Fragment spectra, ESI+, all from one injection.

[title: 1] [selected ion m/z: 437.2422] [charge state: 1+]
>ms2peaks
peak 120.0809 / 100 "C8H10N+"
peak 86.0965 / 97 "C5H12N+"
peak 233.1647 / 48 "C14H21N2O+"
peak 159.0765 / 24 "C6H11N2O3+"
peak 70.0654 / 19 "C4H8N+"
peak 72.0810 / 18 "C4H10N+"
peak 261.1590 / 17 "C15H21N2O2+ (C6H12N2O4 lost)"
peak 136.0760 / 14 "C8H10NO+"
peak 306.1440 / 10 "C15H20N3O4+ (C6H13NO2 lost)"
peak 121.0843 / 9
peak 234.1684 / 8
peak 110.0713 / 8 "C5H8N3+"
peak 133.0626 / 7
peak 84.0446 / 6 "C4H6NO+"
END
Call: Likely formula C21H32N4O6 ([M+H]+, ion C21H33N4O6+). Likely class: Polypeptides. Confidence 0.98. Elutes at 2.2 min.
Candidates for C21H32N4O6 [M+H]+, with the chance of each: CC(C)CC(NC(=O)C(N)Cc1ccccc1)C(=O)NC(C)C(=O)NC(CO)C(=O)O (in silico) 0.13; CCC(C)C(NC(=O)C(N)Cc1ccccc1)C(=O)NC(C)C(=O)NC(CO)C(=O)O (in silico) 0.04; none of these 0.83

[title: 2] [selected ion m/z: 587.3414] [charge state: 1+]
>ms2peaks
peak 86.0965 / 100 "C5H12N+"
peak 228.1341 / 46 "C10H18N3O3+"
peak 357.1767 / 36 "C15H25N4O6+"
peak 211.1078 / 19 "C10H15N2O3+"
peak 183.1130 / 15 "C9H15N2O2+"
peak 72.0810 / 15 "C4H10N+"
peak 244.0923 / 13 "C9H14N3O5+"
peak 118.0862 / 12 "C5H12NO2+"
peak 215.1391 / 12 "C10H19N2O3+"
peak 70.0654 / 11 "C4H8N+"
peak 102.0550 / 8 "C4H8NO2+"
peak 358.1799 / 8
peak 340.1565 / 8
peak 470.2608 / 7 "C21H36N5O7+ (C5H11NO2 lost)"
END
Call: Likely formula C26H46N6O9 ([M+H]+, ion C26H47N6O9+). Likely class: Polypeptides. Confidence 0.99. Elutes at 2.4 min.

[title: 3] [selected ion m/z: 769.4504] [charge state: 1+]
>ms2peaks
peak 203.1029 / 100
peak 70.0654 / 45 "C4H8N+"
peak 240.1341 / 24 "C11H18N3O3+"
peak 72.0810 / 21 "C4H10N+"
peak 183.1494 / 18 "C10H19N2O+"
peak 413.2393 / 16
peak 211.1442 / 13 "C11H19N2O2+"
peak 171.1127 / 11 "C8H15N2O2+"
peak 204.1058 / 8
peak 258.1448 / 8
peak 339.2022 / 7
peak 86.0965 / 6 "C5H12N+"
peak 143.1181 / 6 "C7H15N2O+"
peak 159.1128 / 5 "C7H15N2O2+"
END
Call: Likely formula C35H60N8O11 ([M+H]+, ion C35H61N8O11+). Confidence 0.92. Elutes at 2.4 min.

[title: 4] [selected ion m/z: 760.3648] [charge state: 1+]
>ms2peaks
peak 101.0709 / 100 "C4H9N2O+"
peak 358.1356 / 65
peak 84.0444 / 37 "C4H6NO+"
peak 230.0769 / 35 "C8H12N3O5+"
peak 159.0916 / 31 "C10H11N2+"
peak 72.0810 / 27 "C4H10N+"
peak 258.1594 / 14 "C15H20N3O+"
peak 544.2151 / 14
peak 87.0553 / 12 "C3H7N2O+"
peak 202.0827 / 12
peak 247.1033 / 11 "C8H15N4O5+"
peak 88.0393 / 11 "C3H6NO2+"
peak 341.1156 / 11
peak 359.1388 / 10
END
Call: Likely formula C34H49N9O11 ([M+H]+, ion C34H50N9O11+). Likely class: Polypeptides. Confidence 0.95. Elutes at 2.7 min.
Candidates for C34H49N9O11 [M+H]+, with the chance of each: CC(C)C(NC(=O)C(NC(=O)C(Cc1c[nH]c2ccccc12)NC(=O)C(CCC(N)=O)NC(=O)C(CC(=O)O)NC(=O)C(N)CC(N)=O)C(C)C)C(=O)O (in silico) 0.20; none of these 0.80

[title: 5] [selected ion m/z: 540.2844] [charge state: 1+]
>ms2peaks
peak 86.0965 / 100 "C5H12N+"
peak 120.0808 / 98 "C8H10N+"
peak 70.0654 / 38 "C4H8N+"
peak 233.1654 / 26 "C14H21N2O+"
peak 280.1287 / 25 "C13H18N3O4+"
peak 133.0610 / 23 "C4H9N2O3+"
peak 261.1598 / 20 "C15H21N2O2+"
peak 136.0759 / 19 "C8H10NO+"
peak 72.0810 / 15 "C4H10N+"
peak 263.1022 / 11 "C13H15N2O4+"
peak 229.1548 / 9 "C11H21N2O3+"
peak 84.0452 / 9 "C4H6NO+"
peak 132.1035 / 9
peak 211.1474 / 9 "C16H19+"
END
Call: Composition C28H38N5O6+; not identified further. Confidence 0.95. Elutes at 2.7 min.

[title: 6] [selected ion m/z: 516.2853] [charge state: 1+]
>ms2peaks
peak 229.1547 / 100 "C11H21N2O3+"
peak 70.0654 / 65 "C4H8N+"
peak 86.0965 / 18 "C5H12N+"
peak 230.1579 / 13
peak 129.0662 / 11 "C5H9N2O2+"
peak 260.1390 / 10 "C14H18N3O2+"
peak 187.0870 / 9 "C11H11N2O+"
peak 288.1340 / 6 "C15H18N3O3+"
peak 132.0811 / 6 "C9H10N+"
peak 72.0812 / 5 "C4H10N+"
peak 229.1336 / 5 "C14H17N2O+"
peak 159.0921 / 4 "C10H11N2+"
peak 120.0810 / 4
peak 173.1291 / 4
END
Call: Likely formula C26H37N5O6 ([M+H]+, ion C26H38N5O6+). Confidence 0.97. Elutes at 2.9 min.
Candidates for C26H37N5O6 [M+H]+, with the chance of each: CCC(C)C(NC(=O)C1CCCN1C(=O)C(Cc1c[nH]c2ccccc12)NC(=O)C(N)C(C)O)C(=O)O (in silico) 0.09; CC(C)CC(NC(=O)C1CCCN1C(=O)C(Cc1c[nH]c2ccccc12)NC(=O)C(N)C(C)O)C(=O)O (in silico) 0.04; none of these 0.87

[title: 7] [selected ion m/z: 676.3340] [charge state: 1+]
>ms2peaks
peak 70.0654 / 100 "C4H8N+"
peak 217.1337 / 63 "C13H17N2O+"
peak 433.2452 / 34
peak 244.0925 / 25 "C9H14N3O5+"
peak 245.1324 / 19 "C19H17+"
peak 120.0809 / 18 "C8H10N+"
peak 226.0823 / 17 "C9H12N3O4+"
peak 86.0965 / 12 "C5H12N+"
peak 434.2482 / 9
peak 84.0444 / 9 "C4H6NO+"
peak 218.1369 / 9
peak 302.1491 / 8 "C16H20N3O3+"
peak 205.1008 / 7 "C16H13+"
peak 323.1342 / 7
END
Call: Likely formula C31H45N7O10 ([M+H]+, ion C31H46N7O10+). Likely class: Polypeptides. Confidence 0.98. Elutes at 2.9 min.

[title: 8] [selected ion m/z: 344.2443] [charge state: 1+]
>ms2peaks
peak 344.2430 / 100 "C18H34NO5+ precursor"
peak 137.1327 / 88 "C10H17+"
peak 86.0966 / 45 "C5H12N+"
peak 85.0285 / 41 "C4H5O2+"
peak 81.0699 / 26 "C6H9+"
peak 123.1170 / 22 "C9H15+"
peak 95.0855 / 21 "C7H11+"
peak 70.0654 / 21 "C4H8N+"
peak 201.1517 / 19
peak 60.0812 / 19 "C3H10N+"
peak 72.0810 / 18 "C4H10N+"
peak 183.1380 / 17 "C11H19O2+ (C7H15NO3 lost)"
peak 147.1173 / 13 "C11H15+ (C7H19NO5 lost)"
peak 138.1362 / 13
END
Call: Level 3: CAR 11:1;O | C18H33NO5 | [M+H]+. The places of the oxygens and of any double bond are not determined. Elutes at 2.9 min.

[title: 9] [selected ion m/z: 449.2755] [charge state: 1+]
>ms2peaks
peak 120.0810 / 100 "C8H10N+"
peak 86.0965 / 77 "C5H12N+"
peak 233.1648 / 51 "C14H21N2O+"
peak 261.1594 / 19 "C15H21N2O2+ (C8H16N2O3 lost)"
peak 70.0654 / 14 "C4H8N+"
peak 143.1180 / 12 "C7H15N2O+"
peak 189.1264 / 11
peak 121.0843 / 10
peak 234.1681 / 10
peak 72.0811 / 8 "C4H10N+"
peak 132.1021 / 7 "C6H14NO2+"
peak 116.0707 / 6 "C5H10NO2+"
peak 205.0978 / 5 "C11H13N2O2+"
peak 336.1914 / 5 "C17H26N3O4+ (C6H11NO lost)"
END
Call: Likely formula C23H36N4O5 ([M+H]+, ion C23H37N4O5+). Likely class: Polypeptides. Confidence 0.97. Elutes at 3.1 min.

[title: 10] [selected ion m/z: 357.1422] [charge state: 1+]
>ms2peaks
peak 325.1157 / 100 "C16H18N2NaO4+ (CH4O lost)"
peak 357.1417 / 53 "C17H22N2NaO5+ precursor"
peak 86.0965 / 49 "C5H12N+"
peak 281.1260 / 38 "C15H18N2NaO2+ (C2H4O3 lost)"
peak 326.1190 / 22
peak 72.0810 / 16 "C4H10N+"
peak 185.1680 / 15
peak 124.0761 / 12 "C7H10NO+"
peak 342.1761 / 8
peak 324.1653 / 8
peak 70.0660 / 8 "C4H8N+"
peak 146.1193 / 8
peak 84.0816 / 7 "C5H10N+"
peak 145.1033 / 7
END
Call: Likely formula C17H22N2O5 ([M+Na]+, ion C17H22N2NaO5+). Another ion of the same compound would help confirm this. Confidence 0.92. Elutes at 3.1 min.

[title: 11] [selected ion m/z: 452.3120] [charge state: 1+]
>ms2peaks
peak 452.3123 / 100 "C24H42N3O5+ precursor"
peak 110.0714 / 42 "C5H8N3+"
peak 156.0769 / 27 "C6H10N3O2+"
peak 406.3068 / 19 "C23H40N3O3+ (CH2O2 lost)"
peak 407.3098 / 7
peak 95.0604 / 5 "C5H7N2+"
peak 112.0870 / 5 "C5H10N3+"
peak 125.0964 / 5
peak 97.1013 / 4
peak 408.3222 / 3
peak 95.0856 / 2 "C7H11+"
peak 107.0856 / 2
peak 81.0701 / 2 "C6H9+"
peak 111.0747 / 2
END
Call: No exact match. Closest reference: FA 18:2 amide of histidine ([M+H]+ 418.3064), shifted by +34.0055 (+H2O2). So [M+H]+ of C24H41N3O5. Treat the relationship as a lead only. Elutes at 3.6 min.

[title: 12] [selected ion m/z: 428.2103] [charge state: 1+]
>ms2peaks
peak 165.0911 / 100 "C10H13O2+"
peak 166.0945 / 12
peak 276.1260 / 9 "C12H22NO4S+ (C9H12O2 lost)"
peak 123.1170 / 5 "C9H15+"
peak 126.0222 / 5 "C2H8NO3S+"
peak 206.0486 / 2
peak 137.0964 / 2
END
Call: Composition C21H34NO6S+; not identified further. Confidence 0.95. Elutes at 3.6 min.

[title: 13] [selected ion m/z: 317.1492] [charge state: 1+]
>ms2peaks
peak 229.1334 / 100 "C14H17N2O+ (C3H4O3 lost)"
peak 289.1539 / 58 "C16H21N2O3+ (CO lost)"
peak 257.1280 / 47 "C15H17N2O2+ (C2H4O2 lost)"
peak 271.1436 / 45 "C16H19N2O2+ (CH2O2 lost)"
peak 299.1382 / 37 "C17H19N2O3+ (H2O lost)"
peak 230.1368 / 18
peak 290.1573 / 14
peak 255.1491 / 12 "C16H19N2O+ (CH2O3 lost)"
peak 317.1490 / 12 "C17H21N2O4+ precursor"
peak 272.1474 / 10
peak 260.0375 / 10
peak 258.1313 / 9
peak 300.1411 / 9
peak 152.0708 / 8 "C8H10NO2+ (C9H11NO2 lost)"
END
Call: Likely formula C17H20N2O4 ([M+H]+, ion C17H21N2O4+). Likely class: Tetrapyrroles and derivatives. Confidence 0.82. Elutes at 3.7 min.
Candidates for C17H20N2O4 [M+H]+, with the chance of each: CCC1=C(C)C(=O)NC1=Cc1[nH]c(C=O)c(CCC(=O)O)c1C (in silico) 0.11; CCC1=C(C)C(=Cc2[nH]c(C=O)c(CCC(=O)O)c2C)NC1=O (in silico) 0.05; none of these 0.84

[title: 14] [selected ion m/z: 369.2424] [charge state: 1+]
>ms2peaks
peak 369.2426 / 100 "C24H33O3+ precursor"
peak 351.2319 / 99 "C24H31O2+ (H2O lost)"
peak 323.2366 / 98 "C23H31O+ (CH2O2 lost)"
peak 209.1327 / 62 "C16H17+ (C8H16O3 lost)"
peak 353.2472 / 62
peak 227.1432 / 44 "C16H19O+ (C8H14O2 lost)"
peak 213.1639 / 40 "C16H21+ (C8H12O3 lost)"
peak 229.1585 / 36 "C16H21O+ (C8H12O2 lost)"
peak 145.1013 / 31 "C11H13+"
peak 352.2355 / 29
peak 199.1484 / 29 "C15H19+ (C9H14O3 lost)"
peak 95.0855 / 29 "C7H11+"
peak 333.2217 / 28 "C24H29O+ (2 H2O lost)"
peak 107.0856 / 27 "C8H11+"
END
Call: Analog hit: 3-alpha-7-beta-12-keto | CC(CCC(=O)O)C1CCC2C3C(O)CC4CC(O)CCC4(C)C3CC(=O)C12C | [M+H-2H2O]+ | delta -2.0157 | -H2. Ion formula C24H33O3+. Treat the relationship as a lead only. Elutes at 3.9 min.

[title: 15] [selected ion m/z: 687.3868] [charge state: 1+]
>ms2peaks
peak 355.1880 / 100 "C20H28NaO4+"
peak 337.1769 / 57 "C20H26NaO3+"
peak 356.1914 / 24
peak 338.1804 / 13
END
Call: Composition C40H56NaO8+; not identified further. Confidence 0.96. Elutes at 4.0 min.

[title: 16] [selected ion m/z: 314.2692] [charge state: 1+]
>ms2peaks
peak 158.1176 / 100 "C8H16NO2+ (C10H20O lost)"
peak 140.1073 / 31 "C8H14NO+ (C10H22O2 lost)"
peak 95.0855 / 14 "C7H11+"
peak 159.1212 / 10
peak 97.1012 / 9 "C7H13+"
peak 314.2681 / 4 "C18H36NO3+ precursor"
peak 269.1893 / 3
peak 141.1108 / 3
peak 123.0807 / 3
peak 133.1013 / 2
peak 81.0699 / 2
END
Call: Composition C18H36NO3+; not identified further. Confidence 1.00. Elutes at 4.1 min.

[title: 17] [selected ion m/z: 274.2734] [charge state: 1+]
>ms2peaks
peak 274.2736 / 100 "C16H36NO2+ precursor"
peak 88.0757 / 10
peak 106.0864 / 7
peak 260.0371 / 7
peak 95.0856 / 6 "C7H11+ (C9H25NO2 lost)"
peak 256.2638 / 6 "C16H34NO+ (H2O lost)"
peak 135.1191 / 4
peak 121.1029 / 4
peak 133.1031 / 4
peak 119.0872 / 4
peak 161.1350 / 4
peak 147.1188 / 4
peak 81.0707 / 3 "C6H9+ (C10H27NO2 lost)"
peak 70.0659 / 3
END
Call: Composition C16H36NO2+; not identified further. Confidence 0.99. Elutes at 4.5 min.

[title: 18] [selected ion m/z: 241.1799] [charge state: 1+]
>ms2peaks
peak 149.1325 / 100 "C11H17+ (C3H8O3 lost)"
peak 223.1693 / 65 "C14H23O2+ (H2O lost)"
peak 205.1590 / 54 "C14H21O+ (2 H2O lost)"
peak 57.0339 / 53 "C3H5O+ (C11H20O2 lost)"
peak 147.1169 / 32 "C11H15+ (C3H10O3 lost)"
peak 107.0856 / 32 "C8H11+ (C6H14O3 lost)"
peak 57.0702 / 30 "C4H9+ (C10H16O3 lost)"
peak 95.0856 / 30 "C7H11+ (C7H14O3 lost)"
peak 71.0857 / 26 "C5H11+ (C9H14O3 lost)"
peak 93.0707 / 25 "C7H9+ (C7H16O3 lost)"
peak 109.1015 / 22 "C8H13+ (C6H12O3 lost)"
peak 81.0700 / 20 "C6H9+ (C8H16O3 lost)"
peak 187.1508 / 19
peak 133.1029 / 17
END
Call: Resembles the [M+H-H2O]+ spectrum of FA 18:1;O2 (m/z 297.2424); the precursor differs by -C4H8. Ion formula C14H25O3+. The formula is firmer than the structure. Elutes at 4.5 min.

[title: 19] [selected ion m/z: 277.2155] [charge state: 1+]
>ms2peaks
peak 81.0700 / 100 "C6H9+ (C12H20O2 lost)"
peak 95.0855 / 86 "C7H11+ (C11H18O2 lost)"
peak 93.0698 / 79 "C7H9+ (C11H20O2 lost)"
peak 135.1169 / 63 "C10H15+ (C8H14O2 lost)"
peak 67.0545 / 62 "C5H7+"
peak 107.0867 / 59
peak 121.1012 / 58 "C9H13+ (C9H16O2 lost)"
peak 109.1013 / 55 "C8H13+ (C10H16O2 lost)"
peak 91.0541 / 55 "C7H7+ (C11H22O2 lost)"
peak 105.0699 / 47 "C8H9+ (C10H20O2 lost)"
peak 71.0858 / 42 "C5H11+"
peak 79.0543 / 42 "C6H7+ (C12H22O2 lost)"
peak 149.1327 / 40 "C11H17+ (C7H12O2 lost)"
peak 69.0702 / 35 "C5H9+"
END
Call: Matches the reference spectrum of FA 18:4: C18H28O2, ion [M+H]+. Belongs to fatty acid. Elutes at 4.9 min.

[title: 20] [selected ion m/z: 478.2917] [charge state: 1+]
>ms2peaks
peak 104.1070 / 100 "C5H14NO+"
peak 337.2735 / 50 "C21H37O3+ (C2H8NO4P lost)"
peak 184.0735 / 17 "C5H15NO4P+"
peak 62.0605 / 17 "C2H8NO+"
peak 338.2768 / 17
peak 81.0700 / 15 "C6H9+"
peak 86.0965 / 14 "C5H12N+"
peak 306.2780 / 12 "C20H36NO+ (C3H9O6P lost)"
peak 95.0855 / 11 "C7H11+"
peak 149.0964 / 10 "C10H13O+"
peak 124.9999 / 9 "C2H6O4P+"
peak 109.1012 / 8 "C8H13+"
peak 165.0911 / 8 "C10H13O2+"
peak 69.0702 / 7 "C5H9+"
END
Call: Composition C23H45NO7P+; not identified further. Likely class: Glycerophospholipids. Confidence 0.97. Elutes at 5.1 min.

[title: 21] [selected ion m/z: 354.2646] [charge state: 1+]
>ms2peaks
peak 81.0700 / 100 "C6H9+"
peak 93.0699 / 95 "C7H9+"
peak 95.0855 / 83 "C7H11+"
peak 133.1013 / 78 "C10H13+"
peak 105.0699 / 70 "C8H9+"
peak 67.0545 / 70 "C5H7+"
peak 91.0542 / 68 "C7H7+"
peak 121.1012 / 66 "C9H13+"
peak 119.0856 / 65 "C9H11+"
peak 145.1013 / 63 "C11H13+"
peak 69.0702 / 62 "C5H9+"
peak 107.0856 / 60 "C8H11+"
peak 117.0699 / 59 "C9H9+"
peak 131.0857 / 57 "C10H11+"
END
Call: Composition C20H36NO4+; not identified further. Confidence 1.00. Elutes at 5.1 min.

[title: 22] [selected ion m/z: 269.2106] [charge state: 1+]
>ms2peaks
peak 155.1067 / 100 "C9H15O2+ (C7H14O lost)"
peak 125.0962 / 27 "C8H13O+ (C8H16O2 lost)"
peak 141.1275 / 21 "C9H17O+ (C7H12O2 lost)"
peak 81.0700 / 16 "C6H9+ (C10H20O3 lost)"
peak 223.2056 / 16 "C15H27O+ (CH2O2 lost)"
peak 251.2002 / 15 "C16H27O2+ (H2O lost)"
peak 95.0855 / 14 "C7H11+ (C9H18O3 lost)"
peak 156.1099 / 12
peak 67.0545 / 10 "C5H7+"
peak 109.1013 / 10 "C8H13+ (C8H16O3 lost)"
peak 85.1012 / 10 "C6H13+ (C10H16O3 lost)"
peak 121.1013 / 9 "C9H13+ (C7H16O3 lost)"
peak 113.0961 / 9 "C7H13O+ (C9H16O2 lost)"
peak 55.0183 / 8 "C3H3O+"
END
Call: Composition C16H29O3+; not identified further. Confidence 0.99. Elutes at 5.2 min.

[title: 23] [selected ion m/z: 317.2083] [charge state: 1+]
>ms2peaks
peak 317.2083 / 100 "C18H30NaO3+ precursor"
peak 71.0858 / 17 "C5H11+"
peak 99.0804 / 12 "C6H11O+"
peak 117.0699 / 7 "C9H9+"
peak 81.0700 / 7 "C6H9+"
peak 119.0856 / 7 "C9H11+ (C9H19NaO3 lost)"
peak 91.0541 / 6 "C7H7+"
peak 151.1118 / 6 "C10H15O+ (C8H15NaO2 lost)"
peak 95.0854 / 5 "C7H11+"
peak 67.0545 / 5 "C5H7+"
peak 93.0699 / 5 "C7H9+"
peak 131.0856 / 5 "C10H11+ (C8H19NaO3 lost)"
peak 105.0698 / 4 "C8H9+"
peak 145.1013 / 4 "C11H13+ (C7H17NaO3 lost)"
END
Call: Likely formula C18H30O3 ([M+Na]+, ion C18H30NaO3+). Confidence 0.75. Elutes at 5.3 min.

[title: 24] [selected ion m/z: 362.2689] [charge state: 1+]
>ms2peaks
peak 95.0855 / 100 "C7H11+"
peak 81.0699 / 95 "C6H9+"
peak 131.0858 / 87 "C10H11+"
peak 67.0546 / 86 "C5H7+"
peak 91.0542 / 83 "C7H7+"
peak 119.0857 / 82 "C9H11+"
peak 93.0698 / 81 "C7H9+"
peak 105.0700 / 72 "C8H9+"
peak 117.0699 / 69 "C9H9+"
peak 79.0543 / 59 "C6H7+"
peak 145.1012 / 57 "C11H13+"
peak 57.0703 / 50 "C4H9+"
peak 129.0702 / 50 "C10H9+"
peak 159.1168 / 49 "C12H15+"
END
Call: Composition C22H36NO3+; not identified further. Confidence 1.00. Elutes at 5.4 min.

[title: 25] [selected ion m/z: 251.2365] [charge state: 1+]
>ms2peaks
peak 95.0855 / 100 "C7H11+ (C10H20O lost)"
peak 169.1587 / 90 "C11H21O+ (C6H10 lost)"
peak 251.2365 / 89 "C17H31O+ precursor"
peak 81.0700 / 61 "C6H9+ (C11H22O lost)"
peak 109.1012 / 41 "C8H13+ (C9H18O lost)"
peak 69.0702 / 40 "C5H9+ (C12H22O lost)"
peak 67.0545 / 32 "C5H7+ (C12H24O lost)"
peak 57.0703 / 31 "C4H9+ (C13H22O lost)"
peak 57.0339 / 29 "C3H5O+ (C14H26 lost)"
peak 83.0856 / 27 "C6H11+ (C11H20O lost)"
peak 121.1014 / 24 "C9H13+ (C8H18O lost)"
peak 71.0858 / 23 "C5H11+ (C12H20O lost)"
peak 153.1274 / 21 "C10H17O+ (C7H14 lost)"
peak 97.1012 / 17 "C7H13+ (C10H18O lost)"
END
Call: Composition C17H31O+; not identified further. Likely class: Organooxygen compounds. Confidence 1.00. Elutes at 5.4 min.

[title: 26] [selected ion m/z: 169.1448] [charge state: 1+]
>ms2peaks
peak 111.0917 / 100 "C6H11N2+ (C2H6N2 lost)"
peak 59.0608 / 46 "C2H7N2+ (C6H10N2 lost)"
peak 98.0712 / 36 "C4H8N3+ (C4H9N lost)"
peak 124.0870 / 32 "C6H10N3+ (C2H7N lost)"
peak 169.1448 / 32 "C8H17N4+ precursor"
peak 89.0708 / 25
peak 85.0760 / 25 "C4H9N2+ (C4H8N2 lost)"
peak 110.0715 / 22 "C5H8N3+ (C3H9N lost)"
peak 83.0604 / 22 "C4H7N2+ (C4H10N2 lost)"
peak 109.0761 / 19 "C6H9N2+ (C2H8N2 lost)"
peak 126.1026 / 18 "C6H12N3+ (C2H5N lost)"
peak 84.0808 / 17 "C5H10N+ (C3H7N3 lost)"
peak 72.0446 / 16
peak 70.0654 / 15 "C4H8N+ (C4H9N3 lost)"
END
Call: Composition C8H17N4+; not identified further. Confidence 0.99. Elutes at 5.6 min.

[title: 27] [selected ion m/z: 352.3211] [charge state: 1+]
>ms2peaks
peak 95.0855 / 100 "C7H11+"
peak 335.2940 / 97 "C22H39O2+ (NH3 lost)"
peak 81.0700 / 96 "C6H9+"
peak 109.1012 / 64 "C8H13+"
peak 67.0545 / 55 "C5H7+"
peak 123.1168 / 39 "C9H15+"
peak 69.0701 / 35 "C5H9+"
peak 83.0856 / 31 "C6H11+"
peak 336.2972 / 28
peak 90.0550 / 26
peak 71.0858 / 26 "C5H11+"
peak 57.0703 / 23 "C4H9+"
peak 97.1012 / 23 "C7H13+"
peak 121.1012 / 21 "C9H13+"
END
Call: Composition C22H42NO2+; not identified further. Likely class: Fatty Acyls. Confidence 1.00. Elutes at 5.6 min.

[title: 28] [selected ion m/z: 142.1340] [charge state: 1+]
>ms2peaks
peak 98.0964 / 100 "C6H12N+ (CH4N2 lost)"
peak 113.9638 / 80
peak 100.0505 / 79
peak 59.0608 / 71 "C2H7N2+ (C5H9N lost)"
peak 84.0808 / 60 "C5H10N+ (C2H6N2 lost)"
peak 56.0499 / 51 "C3H6N+ (C4H10N2 lost)"
peak 125.1075 / 51 "C7H13N2+ (NH3 lost)"
peak 97.0760 / 42 "C5H9N2+ (C2H7N lost)"
peak 101.0710 / 39
peak 131.9744 / 39
peak 118.9674 / 36
peak 72.0810 / 35 "C4H10N+ (C3H6N2 lost)"
peak 100.0869 / 35 "C4H10N3+ (C3H6 lost)"
peak 72.9373 / 34
END
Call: Composition C7H16N3+; not identified further. Confidence 0.96. Elutes at 7.3 min.

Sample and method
Sample origin: Mus musculus
Acquired on: Q-Exactive
Study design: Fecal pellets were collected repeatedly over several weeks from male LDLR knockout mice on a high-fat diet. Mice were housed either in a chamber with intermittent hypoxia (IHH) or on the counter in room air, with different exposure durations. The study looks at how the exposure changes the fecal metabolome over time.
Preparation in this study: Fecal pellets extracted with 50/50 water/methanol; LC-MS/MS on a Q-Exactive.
Time: collection 13
Dose: 8 weeks
Genotype: LDLR knockout
Extract: 50/50 water/methanol
Medium: high-fat diet
Material: feces
Latitude and longitude as deposited: 32.84 N, 117.26 W
Setting: On counter
Cage: 4
Treatment: room air control
Title: Mouse Fecal Metabolites
Accession: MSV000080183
